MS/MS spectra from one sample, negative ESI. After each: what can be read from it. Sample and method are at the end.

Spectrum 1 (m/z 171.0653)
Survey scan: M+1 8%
#1 104.994 / 0.034
#2 126.880 / 0.079
#3 127.075 / 1.000 (C7H11O2- (CO2 lost))
#4 128.078 / 0.059
#5 142.993 / 0.020
#6 151.000 / 0.015
#7 171.066 / 0.294 (C8H11O4- (precursor))
Identity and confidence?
Ion C8H11O4-, likely [M-H]- of C8H12O4; structure open. Retention time: 518 s. CE 30.
Candidates for C8H12O4 [M-H]-, with the chance of each: 1,4-Cyclohexanedicarboxylic acid, O=C(O)C1CCC(C(=O)O)CC1: 0.31; 1,3-Cyclohexanedicarboxylic acid, O=C(O)C1CCCC(C(=O)O)C1: 0.06; cyclohexane-1,1-dicarboxylic acid, O=C(O)C1(C(=O)O)CCCCC1: 0.05; 1,2-Cyclohexanedicarboxylic acid, O=C(O)C1CCCCC1C(=O)O: 0.04; something else: 0.54

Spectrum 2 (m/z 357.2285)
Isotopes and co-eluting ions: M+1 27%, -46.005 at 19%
#1 155.107 / 0.015
#2 181.122 / 0.024
#3 199.134 / 0.041
#4 290.987 / 0.019
#5 292.984 / 0.020
#6 295.227 / 0.027
#7 296.996 / 0.019
#8 313.037 / 0.030
#9 313.236 / 1.000 (C18H33O4- (CO2 lost))
#10 314.032 / 0.023
#11 314.243 / 0.085
#12 316.983 / 0.081
#13 336.992 / 0.041
#14 357.228 / 0.054 (C19H33O6- (precursor))
Best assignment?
Composition C19H33O6-; not identified further. Another ion of the same compound would help confirm this. Retention time: 884 s. CE 30.

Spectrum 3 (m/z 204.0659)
#1 72.992 / 0.061 (C2HO3-)
#2 116.050 / 0.046 (C8H6N- (C3H4O3 lost))
#3 129.020 / 0.027
#4 130.015 / 0.199
#5 131.012 / 0.216
#6 142.065 / 0.055 (C10H8N- (CH2O3 lost))
#7 157.015 / 0.096
#8 158.011 / 0.972
#9 159.008 / 1.000
#10 164.996 / 0.050
#11 174.022 / 0.048
#12 175.019 / 0.049
#13 186.055 / 0.129 (C11H8NO2- (H2O lost))
#14 204.067 / 0.497 (C11H10NO3- (precursor))
What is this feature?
C11H11NO3, seen as [M-H]-; assigned to Indolelactic acid, O=C(O)C(O)Cc1c[nH]c2ccccc12. Retention time: 475 s. CE 30.
Candidates for C11H11NO3 [M-H]-, with the chance of each: Indolelactic acid, O=C(O)C(O)Cc1c[nH]c2ccccc12: 0.90; something else: 0.10

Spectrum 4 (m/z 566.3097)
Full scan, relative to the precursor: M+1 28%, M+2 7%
#1 70.979 / 0.052
#2 147.044 / 0.075 (C9H7O2-)
#3 163.086 / 0.247 (C9H11N2O-)
#4 164.071 / 1.000 (C9H10NO2-)
#5 165.074 / 0.065
#6 219.150 / 0.083
#7 237.135 / 0.270 (C13H19NO3-•)
#8 263.140 / 0.161 (C17H17N3-•)
#9 358.230 / 0.084
#10 480.297 / 0.431
#11 522.325 / 0.077
#12 524.290 / 0.160
#13 549.276 / 0.390
#14 566.304 / 0.718 (C29H40N7O5- (precursor))
Annotation?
Ion C29H40N7O5-, likely [M-H]- of C29H41N7O5; structure open. Class: Polypeptides. Retention time: 532 s. CE 30.
Candidates for C29H41N7O5 [M-H]-, with the chance of each: CC(C)C(NC(=O)C(CCCN=C(N)N)NC(=O)C(N)Cc1ccccc1)C(=O)NC(Cc1ccccc1)C(=O)O: 0.45; something else: 0.55

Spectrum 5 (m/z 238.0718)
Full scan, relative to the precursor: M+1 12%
#1 59.013 / 0.127 (C2H3O2-)
#2 71.012 / 0.046 (C3H3O2-)
#3 88.123 / 0.018
#4 89.023 / 0.216 (C3H5O3-)
#5 91.039 / 1.000 (C3H7O3-)
#6 92.042 / 0.022
#7 107.012 / 0.025
#8 120.044 / 0.549 (C7H6NO-)
#9 146.985 / 0.021
#10 151.113 / 0.023
#11 176.021 / 0.017
Which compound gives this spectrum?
Ion C11H12NO5-; neutral C11H13NO5, RDBE 6; structure open. Retention time: 428 s. CE 30.

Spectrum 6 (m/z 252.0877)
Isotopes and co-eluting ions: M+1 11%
#1 72.008 / 0.026
#2 74.023 / 1.000 (C2H4NO2-)
#3 103.000 / 0.030
#4 104.034 / 0.317 (C3H6NO3-)
#5 147.044 / 0.082 (C9H7O2-)
#6 148.076 / 0.039
#7 164.071 / 0.172 (C9H10NO2- (C3H4O3 lost))
#8 178.085 / 0.030
#9 208.096 / 0.044 (C11H14NO3- (CO2 lost))
#10 222.078 / 0.494
#11 223.082 / 0.039
#12 252.088 / 0.402 (C12H14NO5- (precursor))
Identity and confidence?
Composition C12H14NO5-; not identified further. Class: Carboxylic acids and derivatives. Retention time: 434 s. CE 30.

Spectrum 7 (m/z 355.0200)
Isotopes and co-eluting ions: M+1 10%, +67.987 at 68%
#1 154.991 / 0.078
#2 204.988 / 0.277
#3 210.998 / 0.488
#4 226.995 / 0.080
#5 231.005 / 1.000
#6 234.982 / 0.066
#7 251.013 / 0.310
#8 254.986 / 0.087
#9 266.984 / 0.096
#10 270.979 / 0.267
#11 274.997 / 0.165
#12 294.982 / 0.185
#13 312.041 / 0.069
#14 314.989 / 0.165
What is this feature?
Unassigned. Retention time: 716 s. CE 30.

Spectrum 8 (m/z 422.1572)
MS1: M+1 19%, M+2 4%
#1 116.025 / 0.051
#2 127.050 / 0.323 (C5H7N2O2-)
#3 128.035 / 1.000 (C5H6NO3-)
#4 146.044 / 0.062 (C5H8NO4-)
#5 164.071 / 0.113 (C9H10NO2-)
#6 202.968 / 0.056
#7 239.066 / 0.087 (C10H11N2O5-)
#8 275.105 / 0.932 (C17H13N3O-•)
#9 276.107 / 0.054
#10 317.298 / 0.049
#11 342.143 / 0.055 (C18H20N3O4- (CH4O4 lost))
What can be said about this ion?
Ion C19H24N3O8-, likely [M-H]- of C19H25N3O8; structure open. Class: Carboxylic acids and derivatives. Retention time: 365 s. CE 30.
Candidates for C19H25N3O8 [M-H]-, with the chance of each: Glu-Glu-Phe, NC(CCC(=O)O)C(=O)NC(CCC(=O)O)C(=O)NC(Cc1ccccc1)C(=O)O: 0.23; NC(CCC(=O)NC(CCC(=O)O)C(=O)NC(Cc1ccccc1)C(=O)O)C(=O)O (in silico): 0.06; something else: 0.71

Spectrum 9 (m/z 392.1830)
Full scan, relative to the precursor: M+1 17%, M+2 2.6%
#1 116.071 / 0.151 (C5H10NO2-)
#2 127.050 / 0.173 (C5H7N2O2-)
#3 128.034 / 0.400 (C5H6NO3-)
#4 147.043 / 0.131 (C9H7O2-)
#5 164.071 / 1.000 (C9H10NO2-)
#6 200.140 / 0.086
#7 214.088 / 0.130
#8 226.118 / 0.232 (C10H16N3O3-)
#9 227.102 / 0.207 (C10H15N2O4-)
#10 231.114 / 0.156
#11 257.092 / 0.188
#12 275.106 / 0.183
#13 330.184 / 0.169
#14 374.171 / 0.224
Which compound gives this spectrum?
Composition C19H26N3O6-; not identified further. Retention time: 461 s. CE 30.

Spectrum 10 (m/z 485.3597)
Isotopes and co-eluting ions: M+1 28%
#1 72.016 / 0.062
#2 225.148 / 0.087 (C13H21O3-)
#3 242.177 / 1.000 (C16H22N2-•)
#4 243.182 / 0.092
#5 270.055 / 0.055
#6 272.996 / 0.108
#7 293.003 / 0.078
#8 300.993 / 0.126
#9 316.982 / 0.113
#10 320.997 / 0.100
#11 336.992 / 0.077
#12 340.987 / 0.227
#13 360.992 / 0.072
#14 403.912 / 0.062
Identity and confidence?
Composition C26H49N2O6-; not identified further. Class: Fatty Acyls. Another ion of the same compound would help confirm this. Retention time: 774 s. CE 30.

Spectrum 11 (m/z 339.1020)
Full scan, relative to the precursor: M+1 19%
#1 113.070 / 0.142 (C5H9N2O-)
#2 130.032 / 0.073 (C5H8NOS-)
#3 139.050 / 0.203 (C6H7N2O2-)
#4 146.028 / 0.040 (C5H8NO2S-)
#5 147.044 / 0.288 (C9H7O2-)
#6 164.071 / 1.000 (C9H10NO2-)
#7 165.074 / 0.067
#8 174.022 / 0.045 (C6H8NO3S-)
#9 217.133 / 0.053 (C13H17N2O-)
#10 220.098 / 0.172
#11 243.114 / 0.236
#12 261.123 / 0.806
#13 262.127 / 0.103
#14 324.799 / 0.037
Which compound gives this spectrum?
Ion C15H19N2O5S-, likely [M-H]- of C15H20N2O5S; structure open. Retention time: 464 s. CE 30.

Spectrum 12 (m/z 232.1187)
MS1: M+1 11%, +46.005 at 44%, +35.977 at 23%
#1 71.049 / 0.067
#2 99.043 / 0.021
#3 99.924 / 0.010
#4 101.003 / 0.014
#5 102.004 / 0.017
#6 116.071 / 0.029
#7 129.055 / 0.018
#8 146.081 / 1.000 (C6H12NO3- (C4H6O2 lost))
#9 147.085 / 0.044
#10 187.871 / 0.026
What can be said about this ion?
Ion C10H18NO5-, likely [M-H]- of C10H19NO5; structure open. Class: Carboxylic acids and derivatives. Retention time: 383 s. CE 30.
Candidates for C10H19NO5 [M-H]-, with the chance of each: Methyl pantothenate, COC(=O)CCNC(=O)C(O)C(C)(C)CO: 0.45; CC(CNC(=O)C(O)C(C)(C)CO)C(=O)O: 0.05; Hopantenic acid, CC(C)(CO)C(O)C(=O)NCCCC(=O)O: 0.04; something else: 0.46

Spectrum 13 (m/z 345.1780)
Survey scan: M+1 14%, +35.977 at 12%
#1 78.957 / 0.055
#2 96.007 / 0.817
#3 98.023 / 0.242 (C4H4NO2-)
#4 117.065 / 0.171 (C4H9N2O2-)
#5 127.049 / 0.117 (C5H7N2O2-)
#6 130.086 / 1.000 (C6H12NO2-)
#7 165.104 / 0.059
#8 166.087 / 0.066 (C9H12NO2-)
#9 170.057 / 0.591 (C8H10O4-•)
#10 183.112 / 0.139 (C9H15N2O2-)
#11 210.075 / 0.346 (C10H12NO4-)
#12 214.082 / 0.678 (C8H12N3O4-)
#13 227.101 / 0.250
#14 345.176 / 0.134 (C14H25N4O6- (precursor))
Identity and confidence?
Ion C14H25N4O6-, likely [M-H]- of C14H26N4O6; structure open. Class: Polypeptides. Retention time: 312 s. CE 30.
Candidates for C14H26N4O6 [M-H]-, with the chance of each: Thr-Asn-Leu, CC(C)CC(NC(=O)C(CC(N)=O)NC(=O)C(N)C(C)O)C(=O)O: 0.09; Thr-Asn-Ile, CCC(C)C(NC(=O)C(CC(N)=O)NC(=O)C(N)C(C)O)C(=O)O: 0.05; something else: 0.86

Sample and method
Source: Homo sapiens
MS platform: Agilent 6545 QTOF
Preparation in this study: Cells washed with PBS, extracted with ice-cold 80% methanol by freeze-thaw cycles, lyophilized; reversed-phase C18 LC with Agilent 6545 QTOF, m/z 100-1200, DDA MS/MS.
Material: breast cancer cells
Genotype: control (empty vector)
Extract: 80% methanol
Strain: MDA-MB-231
Sample: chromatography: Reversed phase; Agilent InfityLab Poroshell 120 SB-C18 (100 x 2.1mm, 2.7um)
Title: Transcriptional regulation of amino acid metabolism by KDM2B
